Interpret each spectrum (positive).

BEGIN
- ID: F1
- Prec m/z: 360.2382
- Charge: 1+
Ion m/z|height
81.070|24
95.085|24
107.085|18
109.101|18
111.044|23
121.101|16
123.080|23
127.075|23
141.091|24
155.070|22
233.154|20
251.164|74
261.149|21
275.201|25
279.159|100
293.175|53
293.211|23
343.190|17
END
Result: Likely formula C18H30O6 ([M+NH4]+, ion C18H34NO6+). Eluted at 548 s.
Peak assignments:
- 293.175 C17H25O4+ (loss of CH9NO2)
- 279.159 C16H23O4+ (loss of C2H11NO2)
- 261.149 C16H21O3+ (loss of C2H13NO3)
- 251.164 C15H23O3+
- 233.154 C15H21O2+
- 155.070 C8H11O3+
- 141.091 C8H13O2+
- 127.075 C7H11O2+
- 123.080 C8H11O+
- 121.101 C9H13+
- 111.044 C6H7O2+
- 109.101 C8H13+
- 107.085 C8H11+
- 95.085 C7H11+
- 81.070 C6H9+

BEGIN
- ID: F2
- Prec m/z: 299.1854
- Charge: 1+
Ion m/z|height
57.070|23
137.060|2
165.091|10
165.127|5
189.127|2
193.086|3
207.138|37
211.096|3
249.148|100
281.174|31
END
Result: Ion formula C16H27O5+; adduct and structure open. Eluted at 550 s.
Peak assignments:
- 281.174 C16H25O4+ (loss of H2O)
- 249.148 C15H21O3+ (loss of CH6O2)
- 207.138 C13H19O2+ (loss of C3H8O3)
- 165.127 C11H17O+
- 165.091 C10H13O2+
- 57.070 C4H9+

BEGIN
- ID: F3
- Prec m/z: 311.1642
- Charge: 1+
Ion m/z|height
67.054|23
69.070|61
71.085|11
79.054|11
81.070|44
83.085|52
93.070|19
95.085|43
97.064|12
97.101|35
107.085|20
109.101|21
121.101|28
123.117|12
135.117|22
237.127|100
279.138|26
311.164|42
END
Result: Ion formula C20H23O3+; adduct and structure open. Eluted at 550 s.
Peak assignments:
- 311.164 C20H23O3+ precursor
- 279.138 C19H19O2+ (loss of CH4O)
- 237.127 C17H17O+ (loss of C3H6O2)
- 135.117 C10H15+
- 123.117 C9H15+
- 121.101 C9H13+
- 109.101 C8H13+
- 107.085 C8H11+
- 97.101 C7H13+
- 97.064 C6H9O+
- 95.085 C7H11+
- 93.070 C7H9+
- 83.085 C6H11+
- 81.070 C6H9+
- 79.054 C6H7+
- 71.085 C5H11+
- 69.070 C5H9+
- 67.054 C5H7+

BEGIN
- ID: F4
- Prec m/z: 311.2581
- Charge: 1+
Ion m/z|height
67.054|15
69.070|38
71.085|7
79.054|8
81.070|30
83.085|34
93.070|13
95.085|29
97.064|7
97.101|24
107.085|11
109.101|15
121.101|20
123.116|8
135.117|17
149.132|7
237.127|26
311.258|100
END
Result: Ion formula C19H35O3+; adduct and structure open. Eluted at 551 s.
Peak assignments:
- 311.258 C19H35O3+ precursor
- 149.132 C11H17+
- 135.117 C10H15+
- 123.116 C9H15+
- 121.101 C9H13+
- 109.101 C8H13+
- 107.085 C8H11+
- 97.101 C7H13+
- 97.064 C6H9O+
- 95.085 C7H11+
- 93.070 C7H9+
- 83.085 C6H11+
- 81.070 C6H9+
- 79.054 C6H7+
- 71.085 C5H11+
- 69.070 C5H9+
- 67.054 C5H7+

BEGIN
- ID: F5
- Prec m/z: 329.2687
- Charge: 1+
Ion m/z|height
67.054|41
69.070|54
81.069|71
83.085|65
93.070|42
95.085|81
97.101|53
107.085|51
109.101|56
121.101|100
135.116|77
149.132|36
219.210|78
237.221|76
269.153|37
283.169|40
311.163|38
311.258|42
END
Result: Ion formula C19H37O4+; adduct and structure open. Likely class: Glycerolipids. Eluted at 551 s.
Peak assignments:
- 311.258 C19H35O3+ (loss of H2O)
- 237.221 C16H29O+ (loss of C3H8O3)
- 219.210 C16H27+
- 149.132 C11H17+
- 135.116 C10H15+
- 121.101 C9H13+
- 109.101 C8H13+
- 107.085 C8H11+
- 97.101 C7H13+
- 95.085 C7H11+
- 93.070 C7H9+
- 83.085 C6H11+
- 81.069 C6H9+
- 69.070 C5H9+
- 67.054 C5H7+

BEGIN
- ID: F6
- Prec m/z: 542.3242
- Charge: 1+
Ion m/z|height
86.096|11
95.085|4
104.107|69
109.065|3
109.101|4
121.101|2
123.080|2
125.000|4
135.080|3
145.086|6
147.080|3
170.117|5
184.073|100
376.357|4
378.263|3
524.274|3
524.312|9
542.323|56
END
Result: lysophosphatidylcholine; LPC 20:5; C28H48NO7P; [M+H]+. Double-bond position and branching are not determined. Eluted at 551 s.
Peak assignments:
- 542.323 C28H49NO7P+ precursor
- 524.312 C28H47NO6P+ (loss of H2O)
- 376.357 C25H46NO+
- 184.073 C5H15NO4P+
- 170.117 C9H16NO2+
- 145.086 C7H13O3+
- 109.101 C8H13+
- 104.107 C5H14NO+
- 86.096 C5H12N+

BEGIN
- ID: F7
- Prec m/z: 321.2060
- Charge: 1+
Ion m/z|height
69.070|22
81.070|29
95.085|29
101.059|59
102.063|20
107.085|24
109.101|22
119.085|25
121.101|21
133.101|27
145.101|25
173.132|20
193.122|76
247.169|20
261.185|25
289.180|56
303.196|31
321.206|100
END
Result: Ion formula C19H29O4+; adduct and structure open. Eluted at 553 s.
Peak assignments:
- 321.206 C19H29O4+ precursor
- 303.196 C19H27O3+ (loss of H2O)
- 289.180 C18H25O3+ (loss of CH4O)
- 261.185 C17H25O2+ (loss of C2H4O2)
- 247.169 C16H23O2+ (loss of C3H6O2)
- 193.122 C12H17O2+
- 173.132 C13H17+
- 145.101 C11H13+
- 133.101 C10H13+
- 121.101 C9H13+
- 119.085 C9H11+
- 109.101 C8H13+
- 107.085 C8H11+
- 101.059 C5H9O2+
- 95.085 C7H11+
- 81.070 C6H9+
- 69.070 C5H9+

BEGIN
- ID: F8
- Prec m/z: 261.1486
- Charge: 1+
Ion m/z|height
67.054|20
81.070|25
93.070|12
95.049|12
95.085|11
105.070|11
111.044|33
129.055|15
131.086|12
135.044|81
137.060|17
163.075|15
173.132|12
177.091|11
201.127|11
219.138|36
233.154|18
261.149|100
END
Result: Ion formula C16H21O3+; adduct and structure open. Eluted at 553 s.
Peak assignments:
- 261.149 C16H21O3+ precursor
- 233.154 C15H21O2+ (loss of CO)
- 219.138 C14H19O2+ (loss of C2H2O)
- 201.127 C14H17O+ (loss of C2H4O2)
- 177.091 C11H13O2+ (loss of C5H8O)
- 173.132 C13H17+ (loss of C3H4O3)
- 163.075 C10H11O2+ (loss of C6H10O)
- 137.060 C8H9O2+
- 135.044 C8H7O2+
- 131.086 C10H11+
- 129.055 C6H9O3+
- 111.044 C6H7O2+
- 105.070 C8H9+
- 95.085 C7H11+
- 95.049 C6H7O+
- 93.070 C7H9+
- 81.070 C6H9+
- 67.054 C5H7+

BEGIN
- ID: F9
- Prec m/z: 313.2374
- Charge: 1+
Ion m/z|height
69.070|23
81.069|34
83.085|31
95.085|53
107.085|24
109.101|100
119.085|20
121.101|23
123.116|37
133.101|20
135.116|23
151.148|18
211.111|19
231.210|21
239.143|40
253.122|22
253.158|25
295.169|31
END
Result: Ion formula C18H33O4+; adduct and structure open. Eluted at 554 s.
Peak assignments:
- 231.210 C17H27+ (loss of CH6O4)
- 151.148 C11H19+
- 135.116 C10H15+
- 133.101 C10H13+
- 123.116 C9H15+
- 121.101 C9H13+
- 119.085 C9H11+
- 109.101 C8H13+
- 107.085 C8H11+
- 95.085 C7H11+
- 83.085 C6H11+
- 81.069 C6H9+
- 69.070 C5H9+

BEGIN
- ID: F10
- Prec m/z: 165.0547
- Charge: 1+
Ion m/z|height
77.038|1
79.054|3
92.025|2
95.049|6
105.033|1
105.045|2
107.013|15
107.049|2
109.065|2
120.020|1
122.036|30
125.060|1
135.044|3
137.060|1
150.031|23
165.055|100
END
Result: No confident match or formula. Eluted at 555 s.

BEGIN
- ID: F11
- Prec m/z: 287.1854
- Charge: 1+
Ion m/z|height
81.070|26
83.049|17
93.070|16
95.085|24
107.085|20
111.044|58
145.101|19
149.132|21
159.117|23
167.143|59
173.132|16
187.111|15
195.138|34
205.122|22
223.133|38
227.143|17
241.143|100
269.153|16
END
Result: Likely formula C15H26O5 ([M+H]+, ion C15H27O5+). Eluted at 555 s.
Peak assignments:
- 241.143 C13H21O4+ (loss of C2H6O)
- 223.133 C13H19O3+ (loss of C2H8O2)
- 205.122 C13H17O2+ (loss of C2H10O3)
- 195.138 C12H19O2+ (loss of C3H8O3)
- 187.111 C13H15O+
- 173.132 C13H17+
- 167.143 C11H19O+
- 159.117 C12H15+
- 149.132 C11H17+
- 145.101 C11H13+
- 111.044 C6H7O2+
- 107.085 C8H11+
- 95.085 C7H11+
- 93.070 C7H9+
- 83.049 C5H7O+
- 81.070 C6H9+

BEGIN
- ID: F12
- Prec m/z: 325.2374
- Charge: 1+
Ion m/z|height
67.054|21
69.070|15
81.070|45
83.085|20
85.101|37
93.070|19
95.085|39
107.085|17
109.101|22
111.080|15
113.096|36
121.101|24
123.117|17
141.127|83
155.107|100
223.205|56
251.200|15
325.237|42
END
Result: Best ion formula, uncertain: C19H33O4+. Eluted at 557 s.
Peak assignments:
- 325.237 C19H33O4+ precursor
- 251.200 C16H27O2+ (loss of C3H6O2)
- 223.205 C15H27O+
- 155.107 C9H15O2+
- 141.127 C9H17O+
- 123.117 C9H15+
- 121.101 C9H13+
- 113.096 C7H13O+
- 111.080 C7H11O+
- 109.101 C8H13+
- 107.085 C8H11+
- 95.085 C7H11+
- 93.070 C7H9+
- 85.101 C6H13+
- 83.085 C6H11+
- 81.070 C6H9+
- 69.070 C5H9+
- 67.054 C5H7+

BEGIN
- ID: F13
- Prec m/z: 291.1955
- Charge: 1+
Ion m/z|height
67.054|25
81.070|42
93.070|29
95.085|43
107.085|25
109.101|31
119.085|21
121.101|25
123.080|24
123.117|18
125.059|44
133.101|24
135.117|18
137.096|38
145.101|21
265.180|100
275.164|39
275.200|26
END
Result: Ion formula C18H27O3+; adduct and structure open. Eluted at 557 s.
Peak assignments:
- 275.164 C17H23O3+ (loss of CH4)
- 265.180 C16H25O3+ (loss of C2H2)
- 145.101 C11H13+
- 137.096 C9H13O+
- 135.117 C10H15+
- 133.101 C10H13+
- 125.059 C7H9O2+
- 123.117 C9H15+
- 123.080 C8H11O+
- 121.101 C9H13+
- 119.085 C9H11+
- 109.101 C8H13+
- 107.085 C8H11+
- 95.085 C7H11+
- 93.070 C7H9+
- 81.070 C6H9+
- 67.054 C5H7+

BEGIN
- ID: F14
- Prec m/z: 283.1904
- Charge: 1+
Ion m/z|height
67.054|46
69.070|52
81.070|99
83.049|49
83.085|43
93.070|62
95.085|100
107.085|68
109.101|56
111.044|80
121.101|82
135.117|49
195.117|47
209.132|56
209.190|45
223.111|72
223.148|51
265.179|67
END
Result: Ion formula C16H27O4+; adduct and structure open. Eluted at 558 s.
Peak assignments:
- 265.179 C16H25O3+ (loss of H2O)
- 209.190 C14H25O+ (loss of C2H2O3)
- 195.117 C15H15+ (loss of CH12O4)
- 135.117 C10H15+
- 121.101 C9H13+
- 111.044 C6H7O2+
- 109.101 C8H13+
- 107.085 C8H11+
- 95.085 C7H11+
- 93.070 C7H9+
- 83.085 C6H11+
- 83.049 C5H7O+
- 81.070 C6H9+
- 69.070 C5H9+
- 67.054 C5H7+

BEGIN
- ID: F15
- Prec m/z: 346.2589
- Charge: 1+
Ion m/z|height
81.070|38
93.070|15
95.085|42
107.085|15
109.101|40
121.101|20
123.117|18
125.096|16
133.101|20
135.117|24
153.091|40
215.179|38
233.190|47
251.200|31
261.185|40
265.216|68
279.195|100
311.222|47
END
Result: Ion formula C18H36NO5+; adduct and structure open. Eluted at 558 s.
Peak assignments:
- 311.222 C18H31O4+ (loss of H2O + NH3)
- 279.195 C17H27O3+ (loss of CH9NO2)
- 265.216 C17H29O2+ (loss of CH7NO3)
- 261.185 C17H25O2+ (loss of CH11NO3)
- 251.200 C16H27O2+ (loss of C2H9NO3)
- 233.190 C16H25O+
- 215.179 C16H23+
- 153.091 C9H13O2+
- 135.117 C10H15+
- 133.101 C10H13+
- 125.096 C8H13O+
- 123.117 C9H15+
- 121.101 C9H13+
- 109.101 C8H13+
- 107.085 C8H11+
- 95.085 C7H11+
- 93.070 C7H9+
- 81.070 C6H9+

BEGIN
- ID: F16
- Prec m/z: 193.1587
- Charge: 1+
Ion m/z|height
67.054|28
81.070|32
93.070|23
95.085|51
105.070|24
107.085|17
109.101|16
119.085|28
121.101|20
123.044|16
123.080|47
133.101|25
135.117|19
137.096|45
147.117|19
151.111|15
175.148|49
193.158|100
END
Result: Ion formula C13H21O+; adduct and structure open. Eluted at 559 s.
Peak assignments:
- 193.158 C13H21O+ precursor
- 175.148 C13H19+ (loss of H2O)
- 151.111 C10H15O+ (loss of C3H6)
- 147.117 C11H15+ (loss of C2H6O)
- 137.096 C9H13O+ (loss of C4H8)
- 135.117 C10H15+ (loss of C3H6O)
- 133.101 C10H13+ (loss of C3H8O)
- 123.080 C8H11O+ (loss of C5H10)
- 121.101 C9H13+ (loss of C4H8O)
- 119.085 C9H11+ (loss of C4H10O)
- 109.101 C8H13+ (loss of C5H8O)
- 107.085 C8H11+ (loss of C5H10O)
- 105.070 C8H9+ (loss of C5H12O)
- 95.085 C7H11+ (loss of C6H10O)
- 93.070 C7H9+
- 81.070 C6H9+
- 67.054 C5H7+

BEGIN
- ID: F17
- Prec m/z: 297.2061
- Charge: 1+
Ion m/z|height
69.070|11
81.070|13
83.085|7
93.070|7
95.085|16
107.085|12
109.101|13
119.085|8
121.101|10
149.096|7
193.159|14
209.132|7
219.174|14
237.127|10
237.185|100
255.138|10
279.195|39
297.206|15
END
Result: Ion formula C17H29O4+; adduct and structure open. Eluted at 559 s.
Peak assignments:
- 297.206 C17H29O4+ precursor
- 279.195 C17H27O3+ (loss of H2O)
- 237.185 C15H25O2+ (loss of C2H4O2)
- 219.174 C15H23O+ (loss of C2H6O3)
- 209.132 C16H17+ (loss of CH12O4)
- 193.159 C13H21O+
- 149.096 C10H13O+
- 121.101 C9H13+
- 119.085 C9H11+
- 109.101 C8H13+
- 107.085 C8H11+
- 95.085 C7H11+
- 93.070 C7H9+
- 83.085 C6H11+
- 81.070 C6H9+
- 69.070 C5H9+

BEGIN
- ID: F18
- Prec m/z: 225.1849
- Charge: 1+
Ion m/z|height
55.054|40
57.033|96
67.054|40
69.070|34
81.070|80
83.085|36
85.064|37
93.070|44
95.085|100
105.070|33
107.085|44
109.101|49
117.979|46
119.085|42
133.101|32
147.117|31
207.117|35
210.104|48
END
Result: Ion formula C14H25O2+; adduct and structure open. Eluted at 560 s.
Peak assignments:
- 147.117 C11H15+ (loss of C3H10O2)
- 119.085 C9H11+
- 109.101 C8H13+
- 107.085 C8H11+
- 105.070 C8H9+
- 95.085 C7H11+
- 93.070 C7H9+
- 85.064 C5H9O+
- 83.085 C6H11+
- 81.070 C6H9+
- 69.070 C5H9+
- 67.054 C5H7+
- 57.033 C3H5O+
- 55.054 C4H7+

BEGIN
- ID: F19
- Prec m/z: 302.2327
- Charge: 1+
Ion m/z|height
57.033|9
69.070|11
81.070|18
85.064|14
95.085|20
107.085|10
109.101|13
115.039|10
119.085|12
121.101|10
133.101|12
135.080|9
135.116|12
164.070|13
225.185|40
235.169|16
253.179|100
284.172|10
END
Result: Likely formula C16H28O4 ([M+NH4]+, ion C16H32NO4+). Eluted at 561 s.
Peak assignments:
- 253.179 C15H25O3+ (loss of CH7NO)
- 235.169 C15H23O2+ (loss of CH9NO2)
- 225.185 C14H25O2+ (loss of C2H7NO2)
- 135.116 C10H15+
- 135.080 C9H11O+
- 133.101 C10H13+
- 121.101 C9H13+
- 119.085 C9H11+
- 115.039 C5H7O3+
- 109.101 C8H13+
- 107.085 C8H11+
- 95.085 C7H11+
- 85.064 C5H9O+
- 81.070 C6H9+
- 69.070 C5H9+
- 57.033 C3H5O+

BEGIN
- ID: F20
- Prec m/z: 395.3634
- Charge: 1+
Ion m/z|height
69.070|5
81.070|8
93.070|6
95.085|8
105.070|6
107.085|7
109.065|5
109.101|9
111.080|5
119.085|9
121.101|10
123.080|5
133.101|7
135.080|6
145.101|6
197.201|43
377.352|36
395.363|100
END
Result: Best ion formula, uncertain: C24H47N2O2+. Eluted at 564 s.
Peak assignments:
- 395.363 C24H47N2O2+ precursor
- 377.352 C24H45N2O+ (loss of H2O)
- 197.201 C12H25N2+
- 145.101 C11H13+
- 135.080 C9H11O+
- 133.101 C10H13+
- 123.080 C8H11O+
- 121.101 C9H13+
- 119.085 C9H11+
- 111.080 C7H11O+
- 109.101 C8H13+
- 109.065 C7H9O+
- 107.085 C8H11+
- 105.070 C8H9+
- 95.085 C7H11+
- 93.070 C7H9+
- 81.070 C6H9+
- 69.070 C5H9+

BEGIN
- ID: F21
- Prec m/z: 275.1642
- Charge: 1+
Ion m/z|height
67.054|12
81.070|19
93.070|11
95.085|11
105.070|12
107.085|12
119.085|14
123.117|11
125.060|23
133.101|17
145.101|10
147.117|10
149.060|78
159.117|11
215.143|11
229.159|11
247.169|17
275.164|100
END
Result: Ion formula C17H23O3+; adduct and structure open. Eluted at 564 s.
Peak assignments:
- 275.164 C17H23O3+ precursor
- 247.169 C16H23O2+ (loss of CO)
- 229.159 C16H21O+ (loss of CH2O2)
- 215.143 C15H19O+ (loss of C2H4O2)
- 159.117 C12H15+
- 149.060 C9H9O2+
- 147.117 C11H15+
- 145.101 C11H13+
- 133.101 C10H13+
- 125.060 C7H9O2+
- 123.117 C9H15+
- 119.085 C9H11+
- 107.085 C8H11+
- 105.070 C8H9+
- 95.085 C7H11+
- 93.070 C7H9+
- 81.070 C6H9+
- 67.054 C5H7+

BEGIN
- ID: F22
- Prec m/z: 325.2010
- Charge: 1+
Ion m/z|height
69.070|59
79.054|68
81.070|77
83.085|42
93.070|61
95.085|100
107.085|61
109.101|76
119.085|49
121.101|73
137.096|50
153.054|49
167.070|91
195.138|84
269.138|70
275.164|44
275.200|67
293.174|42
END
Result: Ion formula C18H29O5+; adduct and structure open. Eluted at 566 s.
Peak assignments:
- 293.174 C17H25O4+ (loss of CH4O)
- 275.164 C17H23O3+ (loss of CH6O2)
- 269.138 C14H21O5+ (loss of C4H8)
- 195.138 C12H19O2+
- 167.070 C9H11O3+
- 153.054 C8H9O3+
- 137.096 C9H13O+
- 121.101 C9H13+
- 119.085 C9H11+
- 109.101 C8H13+
- 107.085 C8H11+
- 95.085 C7H11+
- 93.070 C7H9+
- 83.085 C6H11+
- 81.070 C6H9+
- 79.054 C6H7+
- 69.070 C5H9+

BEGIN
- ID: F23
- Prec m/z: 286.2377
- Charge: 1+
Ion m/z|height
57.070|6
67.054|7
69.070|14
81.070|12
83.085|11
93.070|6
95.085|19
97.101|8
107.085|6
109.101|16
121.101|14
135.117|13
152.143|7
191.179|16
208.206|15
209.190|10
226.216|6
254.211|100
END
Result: Likely formula C16H31NO3 ([M+H]+, ion C16H32NO3+). Eluted at 568 s.
Peak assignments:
- 254.211 C15H28NO2+ (loss of CH4O)
- 226.216 C14H28NO+ (loss of C2H4O2)
- 209.190 C14H25O+ (loss of C2H7NO2)
- 208.206 C14H26N+ (loss of C2H6O3)
- 191.179 C14H23+ (loss of C2H9NO3)
- 152.143 C10H18N+
- 135.117 C10H15+
- 121.101 C9H13+
- 109.101 C8H13+
- 107.085 C8H11+
- 97.101 C7H13+
- 95.085 C7H11+
- 93.070 C7H9+
- 83.085 C6H11+
- 81.070 C6H9+
- 69.070 C5H9+
- 67.054 C5H7+
- 57.070 C4H9+

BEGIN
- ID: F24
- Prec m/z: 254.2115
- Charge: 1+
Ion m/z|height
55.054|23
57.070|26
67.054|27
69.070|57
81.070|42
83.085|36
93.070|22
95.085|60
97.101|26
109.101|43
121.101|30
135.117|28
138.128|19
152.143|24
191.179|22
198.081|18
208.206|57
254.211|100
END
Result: Ion formula C15H28NO2+; adduct and structure open. Eluted at 569 s.
Peak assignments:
- 254.211 C15H28NO2+ precursor
- 208.206 C14H26N+ (loss of CH2O2)
- 191.179 C14H23+ (loss of CH5NO2)
- 152.143 C10H18N+
- 138.128 C9H16N+
- 135.117 C10H15+
- 121.101 C9H13+
- 109.101 C8H13+
- 97.101 C7H13+
- 95.085 C7H11+
- 93.070 C7H9+
- 83.085 C6H11+
- 81.070 C6H9+
- 69.070 C5H9+
- 67.054 C5H7+
- 57.070 C4H9+
- 55.054 C4H7+

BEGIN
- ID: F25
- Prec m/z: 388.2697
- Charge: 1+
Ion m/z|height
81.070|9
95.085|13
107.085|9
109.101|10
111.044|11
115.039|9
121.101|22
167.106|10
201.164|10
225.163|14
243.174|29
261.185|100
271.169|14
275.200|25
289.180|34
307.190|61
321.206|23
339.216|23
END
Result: Likely formula C20H34O6 ([M+NH4]+, ion C20H38NO6+). Eluted at 570 s.
Peak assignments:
- 339.216 C19H31O5+ (loss of CH7NO)
- 321.206 C19H29O4+ (loss of CH9NO2)
- 307.190 C18H27O4+ (loss of C2H11NO2)
- 289.180 C18H25O3+ (loss of C2H13NO3)
- 275.200 C18H27O2+
- 271.169 C18H23O2+
- 261.185 C17H25O2+
- 243.174 C17H23O+
- 225.163 C17H21+
- 201.164 C15H21+
- 167.106 C10H15O2+
- 121.101 C9H13+
- 115.039 C5H7O3+
- 111.044 C6H7O2+
- 109.101 C8H13+
- 107.085 C8H11+
- 95.085 C7H11+
- 81.070 C6H9+

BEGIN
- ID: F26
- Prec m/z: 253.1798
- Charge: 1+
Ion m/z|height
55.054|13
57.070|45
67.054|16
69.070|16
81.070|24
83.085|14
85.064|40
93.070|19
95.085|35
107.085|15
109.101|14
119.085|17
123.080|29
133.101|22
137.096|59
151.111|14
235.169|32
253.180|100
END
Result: Ion formula C15H25O3+; adduct and structure open. Eluted at 571 s.
Peak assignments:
- 253.180 C15H25O3+ precursor
- 235.169 C15H23O2+ (loss of H2O)
- 151.111 C10H15O+
- 137.096 C9H13O+
- 133.101 C10H13+
- 123.080 C8H11O+
- 119.085 C9H11+
- 109.101 C8H13+
- 107.085 C8H11+
- 95.085 C7H11+
- 93.070 C7H9+
- 85.064 C5H9O+
- 83.085 C6H11+
- 81.070 C6H9+
- 69.070 C5H9+
- 67.054 C5H7+
- 57.070 C4H9+
- 55.054 C4H7+

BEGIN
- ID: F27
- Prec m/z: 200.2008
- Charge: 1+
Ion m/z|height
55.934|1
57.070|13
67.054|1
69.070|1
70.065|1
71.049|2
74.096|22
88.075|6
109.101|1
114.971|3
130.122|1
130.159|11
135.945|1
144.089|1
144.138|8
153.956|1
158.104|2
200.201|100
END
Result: Likely formula C12H25NO ([M+H]+, ion C12H26NO+). Eluted at 572 s.
Chance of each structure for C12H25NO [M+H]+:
- N,N-dibutylbutanamide, CCCCN(CCCC)C(=O)CCC, p=0.23
- none of these, p=0.77
Peak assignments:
- 200.201 C12H26NO+ precursor
- 144.138 C8H18NO+ (loss of C4H8)
- 130.159 C8H20N+ (loss of C4H6O)
- 109.101 C8H13+ (loss of C4H13NO)
- 88.075 C4H10NO+
- 74.096 C4H12N+
- 71.049 C4H7O+
- 70.065 C4H8N+
- 69.070 C5H9+
- 67.054 C5H7+
- 57.070 C4H9+

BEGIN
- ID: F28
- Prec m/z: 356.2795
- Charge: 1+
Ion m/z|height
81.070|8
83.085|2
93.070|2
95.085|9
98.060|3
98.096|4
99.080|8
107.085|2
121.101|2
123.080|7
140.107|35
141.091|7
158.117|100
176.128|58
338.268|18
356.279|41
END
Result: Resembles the [M+H]+ spectrum of a known compound (CC(C)CC1NC(=O)CCCCCCCC(C)OC(=O)CC1O, m/z 328.2482); the precursor differs by +C2H4. That gives C20H37NO4 ([M+H]+). Treat the relationship as a lead only. Eluted at 572 s.
Peak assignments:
- 356.279 C20H38NO4+ precursor
- 338.268 C20H36NO3+ (loss of H2O)
- 176.128 C8H18NO3+
- 158.117 C8H16NO2+
- 140.107 C8H14NO+
- 123.080 C8H11O+
- 107.085 C8H11+

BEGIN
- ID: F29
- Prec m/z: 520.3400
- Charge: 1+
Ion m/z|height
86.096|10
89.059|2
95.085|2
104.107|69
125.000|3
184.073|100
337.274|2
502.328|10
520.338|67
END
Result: Lipid: LPC 18:2 (C26H50NO7P, [M+H]+). Eluted at 572 s.
Peak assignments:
- 520.338 C26H51NO7P+ precursor
- 502.328 C26H49NO6P+ (loss of H2O)
- 184.073 C5H15NO4P+
- 104.107 C5H14NO+
- 86.096 C5H12N+

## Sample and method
Mass spectrometer: Orbitrap Fusion Lumos
Method: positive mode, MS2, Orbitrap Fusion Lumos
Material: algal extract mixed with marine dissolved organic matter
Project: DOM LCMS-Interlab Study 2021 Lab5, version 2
